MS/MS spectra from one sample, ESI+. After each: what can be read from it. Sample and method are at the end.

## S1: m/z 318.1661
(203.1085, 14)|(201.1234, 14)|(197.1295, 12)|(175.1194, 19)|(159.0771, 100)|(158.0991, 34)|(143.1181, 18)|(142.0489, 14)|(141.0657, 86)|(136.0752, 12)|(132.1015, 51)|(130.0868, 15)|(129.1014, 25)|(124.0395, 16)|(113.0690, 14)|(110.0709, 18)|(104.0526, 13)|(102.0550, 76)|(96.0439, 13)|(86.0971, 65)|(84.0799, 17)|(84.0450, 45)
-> Likely formula C13H23N3O6 ([M+H]+, ion C13H24N3O6+). Likely class: Carboxylic acids and derivatives. Estimated probability 0.97. Retention 145 s.
Possible structures for C13H23N3O6 [M+H]+ (probability): Gly-Glu-Leu, CC(C)CC(NC(=O)C(CCC(=O)O)NC(=O)CN)C(=O)O (0.12); Gly-Glu-Ile, CCC(C)C(NC(=O)C(CCC(=O)O)NC(=O)CN)C(=O)O (0.08); none of these (0.80)
Annotated peaks: m/z 201.1234 C9H17N2O3+ (C4H7NO3 lost); m/z 159.0771 C6H11N2O3+ (C7H13NO3 lost); m/z 143.1181 C7H15N2O+ (C6H9NO5 lost); m/z 142.0489 C6H8NO3+ (C7H16N2O3 lost); m/z 141.0657 C6H9N2O2+ (C7H15NO4 lost); m/z 136.0752 C8H10NO+ (C5H14N2O5 lost); m/z 132.1015 C6H14NO2+ (C7H10N2O4 lost); m/z 130.0868 C6H12NO2+ (C7H12N2O4 lost); m/z 129.1014 C6H13N2O+ (C7H11NO5 lost); m/z 124.0395 C6H6NO2+ (C7H18N2O4 lost); m/z 110.0709 C5H8N3+; m/z 102.0550 C4H8NO2+; m/z 96.0439 C5H6NO+; m/z 86.0971 C5H12N+; m/z 84.0799 C5H10N+; m/z 84.0450 C4H6NO+

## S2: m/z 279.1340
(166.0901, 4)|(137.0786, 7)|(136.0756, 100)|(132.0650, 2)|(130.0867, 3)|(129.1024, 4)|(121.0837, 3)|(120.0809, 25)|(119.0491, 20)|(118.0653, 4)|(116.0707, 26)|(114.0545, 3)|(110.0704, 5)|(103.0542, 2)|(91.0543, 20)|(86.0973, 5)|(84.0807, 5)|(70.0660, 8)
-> Level 3: C14H18N2O4 | [M+H]+ | tyrosyl-proline or isomer | NC(Cc1ccc(O)cc1)C(=O)N1CCCC1C(=O)O. Belongs to Carboxylic acids and derivatives. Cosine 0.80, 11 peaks. Retention 148 s.
Annotated peaks: m/z 136.0756 C8H10NO+ (C6H9NO3 lost); m/z 119.0491 C8H7O+ (C6H12N2O3 lost); m/z 118.0653 C8H8N+ (C6H11NO4 lost); m/z 116.0707 C5H10NO2+ (C9H9NO2 lost); m/z 114.0545 C5H8NO2+ (C9H11NO2 lost); m/z 91.0543 C7H7+ (C7H12N2O4 lost); m/z 86.0973 C5H12N+ (C9H7NO4 lost); m/z 84.0807 C5H10N+ (C9H9NO4 lost); m/z 70.0660 C4H8N+

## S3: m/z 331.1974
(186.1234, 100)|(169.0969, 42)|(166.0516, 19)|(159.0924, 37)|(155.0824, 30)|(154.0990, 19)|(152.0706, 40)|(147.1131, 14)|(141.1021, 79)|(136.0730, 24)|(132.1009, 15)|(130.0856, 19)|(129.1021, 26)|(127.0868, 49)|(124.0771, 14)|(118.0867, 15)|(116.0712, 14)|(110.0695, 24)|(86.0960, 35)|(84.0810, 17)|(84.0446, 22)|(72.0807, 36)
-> Likely formula C14H26N4O5 ([M+H]+, ion C14H27N4O5+). Estimated probability 0.95. Retention 153 s.
Possible structures for C14H26N4O5 [M+H]+ (probability): Asn-Val-Val, CC(C)C(NC(=O)C(NC(=O)C(N)CC(N)=O)C(C)C)C(=O)O (0.57); none of these (0.43)
Annotated peaks: m/z 186.1234 C8H16N3O2+ (C6H11NO3 lost); m/z 169.0969 C8H13N2O2+ (C6H14N2O3 lost); m/z 166.0516 C11H6N2+•; m/z 159.0924 C10H11N2+ (C4H16N2O5 lost); m/z 155.0824 C7H11N2O2+ (C7H16N2O3 lost); m/z 152.0706 C8H10NO2+ (C6H17N3O3 lost); m/z 147.1131 C6H15N2O2+ (C8H12N2O3 lost); m/z 141.1021 C7H13N2O+ (C7H14N2O4 lost); m/z 130.0856 C6H12NO2+; m/z 129.1021 C6H13N2O+; m/z 127.0868 C6H11N2O+; m/z 118.0867 C5H12NO2+; m/z 116.0712 C5H10NO2+; m/z 86.0960 C5H12N+; m/z 84.0810 C5H10N+; m/z 84.0446 C4H6NO+; m/z 72.0807 C4H10N+

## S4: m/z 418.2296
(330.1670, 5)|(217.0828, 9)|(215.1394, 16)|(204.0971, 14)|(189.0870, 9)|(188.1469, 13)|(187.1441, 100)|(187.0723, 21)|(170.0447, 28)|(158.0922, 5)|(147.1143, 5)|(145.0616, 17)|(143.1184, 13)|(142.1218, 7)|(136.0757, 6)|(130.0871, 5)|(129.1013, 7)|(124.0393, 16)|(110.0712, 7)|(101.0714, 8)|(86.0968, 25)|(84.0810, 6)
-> Likely formula C17H31N5O7 ([M+H]+, ion C17H32N5O7+). Likely class: Polypeptides. Estimated probability 0.97. Retention 155 s.
Possible structures for C17H31N5O7 [M+H]+ (probability): CCC(C)C(NC(=O)C(N)C(C)O)C(=O)NC(CC(N)=O)C(=O)NC(C)C(=O)O (in silico) (0.04); CC(C)CC(NC(=O)C(N)C(C)O)C(=O)NC(CC(N)=O)C(=O)NC(C)C(=O)O (in silico) (0.04); CC(C)CC(N)C(=O)NC(C(=O)NC(CC(N)=O)C(=O)NC(C)C(=O)O)C(C)O (in silico) (0.03); none of these (0.89)
Annotated peaks: m/z 217.0828 C8H13N2O5+; m/z 215.1394 C10H19N2O3+; m/z 204.0971 C7H14N3O4+; m/z 189.0870 C7H13N2O4+; m/z 187.1441 C9H19N2O2+; m/z 170.0447 C7H8NO4+; m/z 158.0922 C6H12N3O2+; m/z 145.0616 C5H9N2O3+; m/z 143.1184 C7H15N2O+; m/z 142.1218 C8H16NO+; m/z 136.0757 C8H10NO+; m/z 130.0871 C6H12NO2+; m/z 129.1013 C6H13N2O+; m/z 124.0393 C6H6NO2+; m/z 110.0712 C5H8N3+; m/z 101.0714 C4H9N2O+; m/z 86.0968 C5H12N+; m/z 84.0810 C5H10N+

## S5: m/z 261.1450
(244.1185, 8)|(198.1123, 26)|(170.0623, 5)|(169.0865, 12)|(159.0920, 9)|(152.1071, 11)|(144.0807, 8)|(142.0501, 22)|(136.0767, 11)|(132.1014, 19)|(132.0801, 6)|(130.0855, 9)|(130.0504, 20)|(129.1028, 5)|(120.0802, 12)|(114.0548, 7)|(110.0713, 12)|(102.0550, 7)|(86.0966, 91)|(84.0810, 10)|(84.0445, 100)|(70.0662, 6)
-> [M+H]+ of C11H20N2O5. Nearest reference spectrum gamma-Glutamylleucine, CC(C)CC(NC(=O)CCC(N)C(=O)O)C(=O)O; the fit is partial, so an isomer is as likely. Class: Carboxylic acids and derivatives. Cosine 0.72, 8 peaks. Retention 159 s.
Annotated peaks: m/z 198.1123 C10H16NO3+ (CH5NO2 lost); m/z 152.1071 C9H14NO+ (C2H7NO4 lost); m/z 142.0501 C6H8NO3+ (C5H13NO2 lost); m/z 132.1014 C6H14NO2+ (C5H7NO3 lost); m/z 130.0504 C5H8NO3+ (C6H13NO2 lost); m/z 114.0548 C5H8NO2+ (C6H13NO3 lost); m/z 86.0966 C5H12N+ (C6H9NO5 lost); m/z 84.0445 C4H6NO+ (C7H15NO4 lost)

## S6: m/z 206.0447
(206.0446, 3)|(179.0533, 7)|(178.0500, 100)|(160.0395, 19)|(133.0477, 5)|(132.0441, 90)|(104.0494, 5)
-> [M+H]+, C10H7NO4, c1(O)cc(C(=O)O)nc2c(O)cccc12, xanthurenic acid [level 2] Isomers are not excluded. (Organoheterocyclic compounds > Quinolines and derivatives). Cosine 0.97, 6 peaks. Retention 163 s.
Annotated peaks: m/z 206.0446 C10H8NO4+ (precursor); m/z 178.0500 C9H8NO3+ (CO lost); m/z 160.0395 C9H6NO2+ (CH2O2 lost); m/z 132.0441 C8H6NO+ (C2H2O3 lost); m/z 104.0494 C7H6N+ (C3H2O4 lost)

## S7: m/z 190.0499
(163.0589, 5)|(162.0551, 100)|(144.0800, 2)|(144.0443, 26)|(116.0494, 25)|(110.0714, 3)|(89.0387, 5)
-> [M+H]+ of Kynurenic acid (C10H7NO3); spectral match. O=C(O)c1cc(O)c2ccccc2n1 Alternative with the same formula: 1-oxo-1,2-dihydroisoquinoline-3-carboxylic acid (O=C(O)c1cc2ccccc2c(=O)[nH]1). (Organoheterocyclic compounds > Quinolines and derivatives). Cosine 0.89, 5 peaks. Retention 170 s.
Annotated peaks: m/z 162.0551 C9H8NO2+ (CO lost); m/z 144.0443 C9H6NO+ (CH2O2 lost); m/z 116.0494 C8H6N+ (C2H2O3 lost); m/z 89.0387 C7H5+ (C3H3NO3 lost)

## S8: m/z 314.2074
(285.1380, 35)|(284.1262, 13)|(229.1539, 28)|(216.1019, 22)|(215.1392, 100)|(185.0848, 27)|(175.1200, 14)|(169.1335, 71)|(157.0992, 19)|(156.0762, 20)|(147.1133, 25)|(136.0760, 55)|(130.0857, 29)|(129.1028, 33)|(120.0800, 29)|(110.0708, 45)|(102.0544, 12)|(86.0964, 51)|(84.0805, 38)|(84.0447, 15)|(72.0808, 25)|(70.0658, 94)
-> Likely formula C15H27N3O4 ([M+H]+, ion C15H28N3O4+). Estimated probability 0.91. Retention 171 s.
Possible structures for C15H27N3O4 [M+H]+ (probability): Val-Pro-Val, CC(C)C(N)C(=O)N1CCCC1C(=O)NC(C(=O)O)C(C)C (0.20); Pro-Val-Val, CC(C)C(NC(=O)C(NC(=O)C1CCCN1)C(C)C)C(=O)O (0.06); none of these (0.74)
Annotated peaks: m/z 229.1539 C11H21N2O3+ (C4H7NO lost); m/z 215.1392 C10H19N2O3+ (C5H9NO lost); m/z 169.1335 C9H17N2O+ (C6H11NO3 lost); m/z 156.0762 C6H10N3O2+ (C9H18O2 lost); m/z 147.1133 C6H15N2O2+ (C9H13NO2 lost); m/z 136.0760 C8H10NO+ (C7H18N2O3 lost); m/z 130.0857 C6H12NO2+ (C9H16N2O2 lost); m/z 129.1028 C6H13N2O+ (C9H15NO3 lost); m/z 110.0708 C5H8N3+; m/z 102.0544 C4H8NO2+; m/z 86.0964 C5H12N+; m/z 84.0805 C5H10N+; m/z 84.0447 C4H6NO+; m/z 72.0808 C4H10N+; m/z 70.0658 C4H8N+

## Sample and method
Organism: Mus musculus
Acquired on: maXis
Study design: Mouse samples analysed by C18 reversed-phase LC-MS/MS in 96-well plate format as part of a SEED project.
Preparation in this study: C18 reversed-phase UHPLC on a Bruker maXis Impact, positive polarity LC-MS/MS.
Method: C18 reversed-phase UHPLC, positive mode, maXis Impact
Dataset: SEED - select analysis files
Tags: SEED
MassIVE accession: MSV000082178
